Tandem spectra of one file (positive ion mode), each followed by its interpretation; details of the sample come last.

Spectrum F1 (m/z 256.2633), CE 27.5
55.054	2	C4H7+
57.070	14	C4H9+
69.070	2	C5H9+
71.085	4	C5H11+
72.044	5	C3H6NO+
81.070	1	C6H9+
102.091	6	C5H12NO+
116.107	9	C6H14NO+
130.122	5	C7H16NO+
256.263	100	C16H34NO+ (precursor)
Result: Likely formula C16H33NO ([M+H]+, ion C16H34NO+). Likely class: Fatty Acyls.
Ranked candidates for C16H33NO [M+H]+: N,N-dimethyltetradecanamide, CCCCCCCCCCCCCC(=O)N(C)C (0.30); other (0.70)

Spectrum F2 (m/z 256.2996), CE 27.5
57.070	10	C4H9+
58.065	3	C3H8N+
60.081	36	C3H10N+
71.086	5	C5H11+
85.101	2	C6H13+
256.299	100	C17H38N+ (precursor)
Result: Level 3: C17H38N | [M]+ | Trimethyltetradecylammonium or isomer | CCCCCCCCCCCCCC[N+](C)(C)C Chain, branch and double-bond positions are not determined. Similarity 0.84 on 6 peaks.

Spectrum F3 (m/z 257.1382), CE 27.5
81.070	77	C6H9+
83.049	57	C5H7O+
91.054	48	C7H7+
101.059	61	C5H9O2+
105.070	62	C8H9+
109.065	58	C7H9O+
119.085	45	C9H11+
139.018	61
149.096	100	C10H13O+
150.969	45
Result: Likely formula C13H20O5 ([M+H]+, ion C13H21O5+).

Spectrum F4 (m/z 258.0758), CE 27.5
145.052	2
169.052	41	C11H7NO+•
197.047	90	C12H7NO2+•
201.042	9	C11H7NO3+•
214.049	46	C12H8NO3+ (loss of C2H4O)
215.058	3
225.042	11	C13H7NO3+•
242.044	2
243.052	4
258.075	100	C14H12NO4+ (precursor)
Result: Likely formula C14H11NO4 ([M+H]+, ion C14H12NO4+).
Ranked candidates for C14H11NO4 [M+H]+: COc1ccc2c(c1OC)C(=O)c1c[nH]cc1C2=O (in silico) (0.14); COc1ccc2c(c1OC)C(=CC#N)C=C(O)C2=O (0.12); other (0.74)

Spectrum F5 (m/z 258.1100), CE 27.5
60.081	15	C3H10N+
71.073	3
86.096	33	C5H12N+
98.984	5	H4O4P+
104.107	100	C5H14NO+
118.086	2
125.000	37	C2H6O4P+
184.073	15	C5H15NO4P+ (loss of C3H6O2)
258.110	15	C8H21NO6P+ (precursor)
Result: [M+H]+, C8H20NO6P, C[N+](C)(C)CCOP(=O)([O-])OCC(O)CO, Glycero-3-phosphocholine [level 2]. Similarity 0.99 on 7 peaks.

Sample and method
Source given for the study: Triticum aestivum
Acquired on: Q Exactive
Data set: Reference metabolome of Triticum aestivum, several tissues, redundant spectra removed
